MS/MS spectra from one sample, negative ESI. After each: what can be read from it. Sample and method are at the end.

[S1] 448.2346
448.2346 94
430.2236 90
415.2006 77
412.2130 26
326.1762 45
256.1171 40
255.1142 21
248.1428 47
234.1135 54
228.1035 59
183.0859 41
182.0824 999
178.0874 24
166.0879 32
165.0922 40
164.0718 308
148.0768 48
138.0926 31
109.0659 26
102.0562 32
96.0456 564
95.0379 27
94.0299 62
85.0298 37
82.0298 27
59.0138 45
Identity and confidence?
C24H34NO7-; most likely C24H35NO7 as [M-H]-. No structure assigned. Energy setting: 27.5.
Annotated peaks: 59.0138: C2H3O2-; 94.0299: C5H4NO-; 96.0456: C5H6NO-; 148.0768: C9H10NO-; 164.0718: C9H10NO2-; 165.0922: C10H13O2-; 182.0824: C9H12NO3-; 228.1035: C14H14NO2-; 234.1135: C13H16NO3-; 326.1762: C20H24NO3-; 430.2236: C24H32NO6- (loss of H2O); 448.2346: C24H34NO7- (precursor)

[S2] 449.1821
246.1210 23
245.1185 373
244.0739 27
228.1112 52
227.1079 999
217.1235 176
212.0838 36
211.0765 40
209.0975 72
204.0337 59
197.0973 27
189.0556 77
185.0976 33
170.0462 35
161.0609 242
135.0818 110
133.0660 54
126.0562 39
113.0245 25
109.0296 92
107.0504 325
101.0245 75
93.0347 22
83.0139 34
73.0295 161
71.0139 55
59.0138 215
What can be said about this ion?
C23H29O9-; most likely C23H30O9 as [M-H]-. No structure assigned. Energy setting: 27.5.
Annotated peaks: 59.0138: C2H3O2-; 71.0139: C3H3O2-; 73.0295: C3H5O2-; 101.0245: C4H5O3-; 107.0504: C7H7O-; 109.0296: C6H5O2-; 133.0660: C9H9O-; 135.0818: C9H11O-; 161.0609: C10H9O2-; 189.0556: C11H9O3-; 209.0975: C15H13O-; 211.0765: C14H11O2-; 217.1235: C14H17O2-; 227.1079: C15H15O2-; 245.1185: C15H17O3-

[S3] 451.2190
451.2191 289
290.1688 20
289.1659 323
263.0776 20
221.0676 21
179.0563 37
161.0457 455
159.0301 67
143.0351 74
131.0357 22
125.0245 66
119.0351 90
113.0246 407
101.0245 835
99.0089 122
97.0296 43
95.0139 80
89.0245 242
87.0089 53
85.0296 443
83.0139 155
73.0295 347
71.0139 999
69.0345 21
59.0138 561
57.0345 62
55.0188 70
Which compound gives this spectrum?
Ion formula C20H35O11-; adduct and structure open. Energy setting: 27.5.
Annotated peaks: 55.0188: C3H3O-; 57.0345: C3H5O-; 59.0138: C2H3O2-; 71.0139: C3H3O2-; 73.0295: C3H5O2-; 83.0139: C4H3O2-; 85.0296: C4H5O2-; 87.0089: C3H3O3-; 89.0245: C3H5O3-; 95.0139: C5H3O2-; 97.0296: C5H5O2-; 99.0089: C4H3O3-; 101.0245: C4H5O3-; 113.0246: C5H5O3-; 119.0351: C4H7O4-; 125.0245: C6H5O3-; 143.0351: C6H7O4-; 159.0301: C6H7O5-; 161.0457: C6H9O5-; 289.1659: C14H25O6-; 451.2191: C20H35O11- (precursor)

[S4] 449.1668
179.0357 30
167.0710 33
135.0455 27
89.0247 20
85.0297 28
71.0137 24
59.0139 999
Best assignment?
Ion formula C19H29O12-; adduct and structure open. Energy setting: 27.5.
Annotated peaks: 59.0139: C2H3O2-

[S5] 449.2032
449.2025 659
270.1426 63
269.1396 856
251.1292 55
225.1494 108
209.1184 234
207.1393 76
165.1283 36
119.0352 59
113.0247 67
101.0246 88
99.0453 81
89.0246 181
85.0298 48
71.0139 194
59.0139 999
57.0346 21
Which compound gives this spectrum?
C20H33O11-; most likely C20H34O11 as [M-H]-. No structure assigned. Energy setting: 27.5.
Annotated peaks: 59.0139: C2H3O2-; 71.0139: C3H3O2-; 85.0298: C4H5O2-; 89.0246: C3H5O3-; 99.0453: C5H7O2-; 101.0246: C4H5O3-; 113.0247: C5H5O3-; 119.0352: C4H7O4-; 207.1393: C13H19O2-; 209.1184: C12H17O3-; 225.1494: C13H21O3-; 251.1292: C14H19O4-; 269.1396: C14H21O5-; 449.2025: C20H33O11- (precursor)
Chance of each structure for C20H34O11 [M-H]-: CC(CC=CCC(C)C(CC(=O)O)OC1OC(CO)C(O)C(O)C1O)C(O)CC(=O)O (24%); something else (76%)

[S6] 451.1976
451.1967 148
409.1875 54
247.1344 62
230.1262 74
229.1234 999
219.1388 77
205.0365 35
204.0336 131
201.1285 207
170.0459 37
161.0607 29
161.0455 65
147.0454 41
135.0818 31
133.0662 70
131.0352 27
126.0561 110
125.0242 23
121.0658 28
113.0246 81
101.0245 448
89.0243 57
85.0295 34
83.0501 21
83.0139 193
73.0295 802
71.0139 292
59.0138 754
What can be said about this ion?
C23H31O9-; most likely C23H32O9 as [M-H]-. No structure assigned. Energy setting: 27.5.
Annotated peaks: 59.0138: C2H3O2-; 71.0139: C3H3O2-; 73.0295: C3H5O2-; 83.0139: C4H3O2-; 89.0243: C3H5O3-; 101.0245: C4H5O3-; 113.0246: C5H5O3-; 133.0662: C9H9O-; 147.0454: C9H7O2-; 161.0455: C6H9O5-; 201.1285: C14H17O-; 219.1388: C14H19O2-; 229.1234: C15H17O2-; 247.1344: C15H19O3-; 409.1875: C21H29O8- (loss of C2H2O); 451.1967: C23H31O9- (precursor)

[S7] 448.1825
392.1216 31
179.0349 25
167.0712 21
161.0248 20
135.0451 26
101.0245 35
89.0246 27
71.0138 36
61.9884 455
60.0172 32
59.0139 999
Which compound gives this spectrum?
Precursor ion composition C19H30NO11-; no structure assigned. Energy setting: 27.5.
Annotated peaks: 59.0139: C2H3O2-

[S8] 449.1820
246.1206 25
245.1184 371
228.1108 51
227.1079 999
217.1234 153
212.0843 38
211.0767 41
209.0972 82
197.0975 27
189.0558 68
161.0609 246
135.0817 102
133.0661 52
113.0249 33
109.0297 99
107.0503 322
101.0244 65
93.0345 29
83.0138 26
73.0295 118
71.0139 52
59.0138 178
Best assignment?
C23H29O9-; most likely C23H30O9 as [M-H]-. No structure assigned. Energy setting: 27.5.
Annotated peaks: 59.0138: C2H3O2-; 71.0139: C3H3O2-; 73.0295: C3H5O2-; 101.0244: C4H5O3-; 107.0503: C7H7O-; 109.0297: C6H5O2-; 133.0661: C9H9O-; 135.0817: C9H11O-; 161.0609: C10H9O2-; 189.0558: C11H9O3-; 209.0972: C15H13O-; 211.0767: C14H11O2-; 217.1234: C14H17O2-; 227.1079: C15H15O2-; 245.1184: C15H17O3-

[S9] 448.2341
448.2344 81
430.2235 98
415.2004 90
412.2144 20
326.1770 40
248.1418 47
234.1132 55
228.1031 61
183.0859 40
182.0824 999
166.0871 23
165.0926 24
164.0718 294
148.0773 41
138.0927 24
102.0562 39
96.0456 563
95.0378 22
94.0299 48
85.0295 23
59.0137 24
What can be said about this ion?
C24H34NO7-; most likely C24H35NO7 as [M-H]-. No structure assigned. Energy setting: 27.5.
Annotated peaks: 94.0299: C5H4NO-; 96.0456: C5H6NO-; 148.0773: C9H10NO-; 164.0718: C9H10NO2-; 182.0824: C9H12NO3-; 228.1031: C14H14NO2-; 234.1132: C13H16NO3-; 326.1770: C20H24NO3-; 430.2235: C24H32NO6- (loss of H2O); 448.2344: C24H34NO7- (precursor)

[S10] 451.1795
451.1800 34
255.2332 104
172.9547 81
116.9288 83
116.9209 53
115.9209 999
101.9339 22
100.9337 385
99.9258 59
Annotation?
No annotation. Energy setting: 27.5.

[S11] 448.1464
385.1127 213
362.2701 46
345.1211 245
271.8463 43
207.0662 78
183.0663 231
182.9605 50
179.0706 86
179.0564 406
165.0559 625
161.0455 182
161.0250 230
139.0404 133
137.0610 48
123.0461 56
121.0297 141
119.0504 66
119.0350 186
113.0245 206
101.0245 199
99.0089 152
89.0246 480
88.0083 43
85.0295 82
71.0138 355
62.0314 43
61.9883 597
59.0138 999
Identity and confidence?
Ion formula probably C18H26NO12-. Energy setting: 27.5.
Annotated peaks: 59.0138: C2H3O2-; 71.0138: C3H3O2-; 85.0295: C4H5O2-; 89.0246: C3H5O3-; 99.0089: C4H3O3-; 101.0245: C4H5O3-; 113.0245: C5H5O3-; 119.0350: C4H7O4-; 119.0504: C8H7O-; 121.0297: C7H5O2-; 123.0461: C7H7O2-; 137.0610: C8H9O2-; 139.0404: C7H7O3-; 161.0250: C9H5O3-; 161.0455: C6H9O5-; 165.0559: C9H9O3-; 179.0564: C6H11O6-; 183.0663: C9H11O4-; 207.0662: C11H11O4-

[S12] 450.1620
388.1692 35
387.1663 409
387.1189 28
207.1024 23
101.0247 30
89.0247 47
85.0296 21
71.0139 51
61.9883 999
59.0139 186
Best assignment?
Level 4: C18H28NO12-. Energy setting: 27.5.
Annotated peaks: 59.0139: C2H3O2-; 71.0139: C3H3O2-; 89.0247: C3H5O3-

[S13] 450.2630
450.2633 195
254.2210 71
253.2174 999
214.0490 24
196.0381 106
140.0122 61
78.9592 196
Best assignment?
Level 3: LPE 16:1 | C21H42NO7P | [M-H]-. Energy setting: 27.5.
Annotated peaks: 78.9592: O3P-; 140.0122: C2H7NO4P-; 196.0381: C5H11NO5P-; 253.2174: C16H29O2-; 450.2633: C21H41NO7P- (precursor)

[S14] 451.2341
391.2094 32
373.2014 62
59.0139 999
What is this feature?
Ion formula C24H35O8-; adduct and structure open. Energy setting: 27.5.
Annotated peaks: 59.0139: C2H3O2-; 373.2014: C22H29O5- (loss of C2H6O3)

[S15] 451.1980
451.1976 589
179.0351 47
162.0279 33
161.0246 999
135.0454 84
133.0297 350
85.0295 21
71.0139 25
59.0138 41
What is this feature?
Ion formula probably C23H31O9-. Energy setting: 27.5.
Annotated peaks: 59.0138: C2H3O2-; 133.0297: C8H5O2-; 135.0454: C8H7O2-; 161.0246: C9H5O3-; 179.0351: C9H7O4-; 451.1976: C23H31O9- (precursor)

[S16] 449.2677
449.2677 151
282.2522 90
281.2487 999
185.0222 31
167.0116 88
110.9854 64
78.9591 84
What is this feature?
C22H42O7P-; most likely C22H43O7P as [M-H]-. No structure assigned. Likely class: Glycerophospholipids. Energy setting: 27.5.
Annotated peaks: 78.9591: O3P-; 110.9854: CH4O4P-; 167.0116: C4H8O5P-; 281.2487: C18H33O2-; 449.2677: C22H42O7P- (precursor)
Chance of each structure for C22H43O7P [M-H]-: CCCCCCCCC=CCCCCCCCC(=O)OCC(O)COP(=O)(O)OC (47%); CCCCCCCCC=CCCCCCCCC(=O)OC(CO)COP(=O)(O)OC (17%); (2-methoxy-3-phosphonooxypropyl) (Z)-octadec-9-enoate, CCCCCCCCC=CCCCCCCCC(=O)OCC(COP(=O)(O)O)OC (4%); something else (32%)

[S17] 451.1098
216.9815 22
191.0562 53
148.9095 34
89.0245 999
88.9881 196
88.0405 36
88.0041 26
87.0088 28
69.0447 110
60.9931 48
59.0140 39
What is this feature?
Unknown. Energy setting: 27.5.

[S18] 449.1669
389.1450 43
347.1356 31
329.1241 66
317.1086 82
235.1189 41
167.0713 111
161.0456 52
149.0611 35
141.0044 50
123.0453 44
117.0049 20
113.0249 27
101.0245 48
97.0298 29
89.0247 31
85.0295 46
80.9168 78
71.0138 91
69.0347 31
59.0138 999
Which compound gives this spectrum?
Level 3: related to the [M+HCOO]- ion of reptoside, CC(=O)OC1(C)CCC2(O)C=COC(OC3OC(CO)C(O)C(O)C3O)C21, with +CH2 (+14.0157 Da). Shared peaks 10, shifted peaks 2. Formula C18H28O10, [M+HCOO]-. Treat the relationship as a lead only. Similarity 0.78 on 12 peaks. Energy setting: 27.5.
Annotated peaks: 59.0138: C2H3O2-; 89.0247: C3H5O3-; 101.0245: C4H5O3-; 113.0249: C5H5O3-; 123.0453: C7H7O2-; 149.0611: C9H9O2-; 161.0456: C6H9O5-; 167.0713: C9H11O3-; 329.1241: C15H21O8-; 389.1450: C17H25O10- (loss of C2H4O2)

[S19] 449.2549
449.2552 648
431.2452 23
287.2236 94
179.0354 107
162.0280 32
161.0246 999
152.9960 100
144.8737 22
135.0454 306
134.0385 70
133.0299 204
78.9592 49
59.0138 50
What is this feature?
C25H37O7-; most likely C25H38O7 as [M-H]-. No structure assigned. Likely class: Cinnamic acids and derivatives. Energy setting: 27.5.
Annotated peaks: 59.0138: C2H3O2-; 133.0299: C8H5O2-; 135.0454: C8H7O2-; 161.0246: C9H5O3-; 179.0354: C9H7O4-; 287.2236: C16H31O4-; 449.2552: C25H37O7- (precursor)

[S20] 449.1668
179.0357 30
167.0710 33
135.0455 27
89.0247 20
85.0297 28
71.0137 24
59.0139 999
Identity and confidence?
Ion formula C19H29O12-; adduct and structure open. Energy setting: 27.5.
Annotated peaks: 59.0139: C2H3O2-

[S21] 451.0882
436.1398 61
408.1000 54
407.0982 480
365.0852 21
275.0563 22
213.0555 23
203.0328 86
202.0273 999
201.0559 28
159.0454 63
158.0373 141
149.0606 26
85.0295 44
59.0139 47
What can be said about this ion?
C20H19O12-; most likely C20H20O12 as [M-H]-. No structure assigned. Likely class: Organooxygen compounds. Energy setting: 27.5.
Annotated peaks: 59.0139: C2H3O2-; 85.0295: C4H5O2-; 158.0373: C10H6O2-•; 159.0454: C10H7O2-; 202.0273: C11H6O4-•; 407.0982: C19H19O10- (loss of CO2)
Chance of each structure for C20H20O12 [M-H]-: O=C(O)CC(=O)OCC1OC(Oc2cc(C(=O)O)c(O)c3ccccc23)C(O)C(O)C1O (in silico) (20%); something else (80%)

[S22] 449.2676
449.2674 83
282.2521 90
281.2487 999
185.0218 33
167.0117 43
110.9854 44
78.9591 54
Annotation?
C22H42O7P-; most likely C22H43O7P as [M-H]-. No structure assigned. Likely class: Glycerophospholipids. Energy setting: 27.5.
Annotated peaks: 78.9591: O3P-; 110.9854: CH4O4P-; 167.0117: C4H8O5P-; 281.2487: C18H33O2-; 449.2674: C22H42O7P- (precursor)
Chance of each structure for C22H43O7P [M-H]-: CCCCCCCCC=CCCCCCCCC(=O)OCC(O)COP(=O)(O)OC (47%); CCCCCCCCC=CCCCCCCCC(=O)OC(CO)COP(=O)(O)OC (17%); (2-methoxy-3-phosphonooxypropyl) (Z)-octadec-9-enoate, CCCCCCCCC=CCCCCCCCC(=O)OCC(COP(=O)(O)O)OC (4%); something else (32%)

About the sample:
Study organism: Leonurus japonicus
Instrument: Q Exactive
Data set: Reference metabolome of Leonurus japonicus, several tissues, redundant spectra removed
